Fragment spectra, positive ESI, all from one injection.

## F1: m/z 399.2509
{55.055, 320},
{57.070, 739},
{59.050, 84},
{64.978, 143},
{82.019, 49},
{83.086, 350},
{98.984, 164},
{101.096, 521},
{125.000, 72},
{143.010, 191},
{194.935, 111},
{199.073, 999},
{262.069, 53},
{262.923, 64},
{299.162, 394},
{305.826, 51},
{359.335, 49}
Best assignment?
[M+H]+ of C18H39O7P: Tri(butoxyethyl)phosphate, CCCCOCCOP(=O)(OCCOCCCC)OCCOCCCC. Likely class: Organic phosphoric acids and derivatives. Retention 6.6 min.
Chance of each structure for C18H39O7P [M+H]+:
Tri(butoxyethyl)phosphate, CCCCOCCOP(=O)(OCCOCCCC)OCCOCCCC: 0.96
none of these: 0.04
Fragment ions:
299.162 C12H28O6P+ (piece *OP(=O)(OCCOCCCC)OCCOCCCC)
199.073 C6H16O5P+
143.010 C2H8O5P+
125.000 C2H6O4P+
101.096 C6H13O+ (piece *CCOCCCC)
98.984 H4O4P+
83.086 C6H11+
59.050 C3H7O+
57.070 C4H9+ (piece *CCCC)
55.055 C4H7+

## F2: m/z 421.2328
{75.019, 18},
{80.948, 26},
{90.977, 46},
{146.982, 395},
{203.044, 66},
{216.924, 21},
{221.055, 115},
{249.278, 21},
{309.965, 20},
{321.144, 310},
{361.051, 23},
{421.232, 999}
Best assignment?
Likely formula C18H39O7P ([M+Na]+, ion C18H39NaO7P+). Retention 6.6 min.
Chance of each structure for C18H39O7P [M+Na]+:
Tri(butoxyethyl)phosphate, CCCCOCCOP(=O)(OCCOCCCC)OCCOCCCC: 0.17
none of these: 0.83
Fragment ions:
421.232 precursor
321.144 C12H27NaO6P+
221.055 C6H15NaO5P+
203.044 C6H13NaO4P+
146.982 C2H5NaO4P+

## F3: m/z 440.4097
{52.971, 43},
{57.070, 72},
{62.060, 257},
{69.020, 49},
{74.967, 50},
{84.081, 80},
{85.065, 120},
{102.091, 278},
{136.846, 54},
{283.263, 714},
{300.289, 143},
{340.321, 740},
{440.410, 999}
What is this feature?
Likely formula C27H53NO3 ([M+H]+, ion C27H54NO3+). Retention 7.3 min.
Chance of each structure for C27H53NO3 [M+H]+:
CCCCCCCCCCCCCCCC(=O)OCCN1C(C)(C)CC(O)CC1(C)C (in silico): 0.20
none of these: 0.80
Fragment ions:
440.410 precursor
340.321 C21H42NO2+
300.289 C18H38NO2+
283.263 C18H35O2+
102.091 C5H12NO+
85.065 C5H9O+
84.081 C5H10N+
62.060 C2H8NO+
57.070 C4H9+

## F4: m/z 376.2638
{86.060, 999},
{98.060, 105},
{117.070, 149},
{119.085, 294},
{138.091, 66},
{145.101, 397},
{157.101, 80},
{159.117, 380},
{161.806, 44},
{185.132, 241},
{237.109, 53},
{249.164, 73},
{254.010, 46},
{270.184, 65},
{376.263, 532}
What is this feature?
Ion formula probably C26H34NO+. Retention 7.3 min.
Fragment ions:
376.263 precursor
270.184 C18H24NO+
249.164 C19H21+
185.132 C14H17+
159.117 C12H15+
157.101 C12H13+
145.101 C11H13+
138.091 C8H12NO+
119.085 C9H11+
117.070 C9H9+
98.060 C5H8NO+
86.060 C4H8NO+

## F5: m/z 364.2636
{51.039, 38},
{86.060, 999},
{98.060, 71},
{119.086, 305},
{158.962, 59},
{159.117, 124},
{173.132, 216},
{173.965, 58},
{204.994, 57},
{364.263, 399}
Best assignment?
The ion is C25H34NO+. Retention 7.4 min.
Fragment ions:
364.263 precursor
173.132 C13H17+
159.117 C12H15+
119.086 C9H11+
98.060 C5H8NO+
86.060 C4H8NO+

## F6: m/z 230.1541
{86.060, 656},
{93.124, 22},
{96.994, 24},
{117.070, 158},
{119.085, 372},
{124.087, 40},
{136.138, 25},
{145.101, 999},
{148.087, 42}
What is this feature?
The ion is C15H20NO+. Retention 7.4 min.
Fragment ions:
145.101 C11H13+ (C4H7NO lost)
119.085 C9H11+
117.070 C9H9+
86.060 C4H8NO+

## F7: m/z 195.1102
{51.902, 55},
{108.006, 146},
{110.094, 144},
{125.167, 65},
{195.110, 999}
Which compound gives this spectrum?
Likely formula C8H16N2O2 ([M+Na]+, ion C8H16N2NaO2+). Retention 11.7 min.
Fragment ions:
195.110 precursor
110.094 C5H13NNa+ (C3H3NO2 lost)
108.006 C3H3NNaO2+ (C5H13N lost)

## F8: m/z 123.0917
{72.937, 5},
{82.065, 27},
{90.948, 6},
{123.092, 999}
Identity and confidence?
The ion is C7H11N2+. Retention 11.8 min.
Fragment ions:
123.092 precursor
82.065 C5H8N+ (C2H3N lost)

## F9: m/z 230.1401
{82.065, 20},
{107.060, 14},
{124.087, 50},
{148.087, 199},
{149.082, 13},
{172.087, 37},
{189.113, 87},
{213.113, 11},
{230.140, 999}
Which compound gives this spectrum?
The ion is C12H16N5+. Likely class: Diazines. Retention 11.8 min.
Fragment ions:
230.140 precursor
213.113 C12H13N4+ (NH3 lost)
189.113 C10H13N4+ (C2H3N lost)
172.087 C10H10N3+ (C2H6N2 lost)
149.082 C7H9N4+ (C5H7N lost)
148.087 C8H10N3+ (C4H6N2 lost)
124.087 C6H10N3+
107.060 C6H7N2+
82.065 C5H8N+

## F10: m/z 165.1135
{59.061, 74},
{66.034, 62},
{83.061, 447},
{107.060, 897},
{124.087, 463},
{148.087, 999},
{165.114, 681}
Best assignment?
The ion is C8H13N4+. Retention 11.8 min.
Fragment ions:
165.114 precursor
148.087 C8H10N3+ (NH3 lost)
124.087 C6H10N3+ (C2H3N lost)
107.060 C6H7N2+ (C2H6N2 lost)
83.061 C4H7N2+ (C4H6N2 lost)
66.034 C4H4N+ (C4H9N3 lost)
59.061 C2H7N2+

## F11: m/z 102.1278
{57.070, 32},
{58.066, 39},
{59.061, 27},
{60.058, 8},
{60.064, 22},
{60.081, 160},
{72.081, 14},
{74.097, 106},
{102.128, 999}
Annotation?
The ion is C6H16N+. Retention 11.8 min.
Fragment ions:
102.128 precursor
74.097 C4H12N+ (C2H4 lost)
72.081 C4H10N+ (C2H6 lost)
60.081 C3H10N+ (C3H6 lost)
58.066 C3H8N+ (C3H8 lost)
57.070 C4H9+ (C2H7N lost)

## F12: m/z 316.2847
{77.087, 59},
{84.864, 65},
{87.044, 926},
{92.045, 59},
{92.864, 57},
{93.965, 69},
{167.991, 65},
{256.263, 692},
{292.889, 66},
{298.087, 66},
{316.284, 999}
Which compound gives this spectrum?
The ion is C18H38NO3+. Retention 11.9 min.
Chance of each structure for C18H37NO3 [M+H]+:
2-[dodecyl(2-hydroxyethyl)amino]ethyl acetate, CCCCCCCCCCCCN(CCO)CCOC(C)=O: 0.11
none of these: 0.89
Fragment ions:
316.284 precursor
256.263 C16H34NO+ (C2H4O2 lost)
87.044 C4H7O2+

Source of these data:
Source given for the study: environmental samples
Mass spectrometer: Q Exactive
Run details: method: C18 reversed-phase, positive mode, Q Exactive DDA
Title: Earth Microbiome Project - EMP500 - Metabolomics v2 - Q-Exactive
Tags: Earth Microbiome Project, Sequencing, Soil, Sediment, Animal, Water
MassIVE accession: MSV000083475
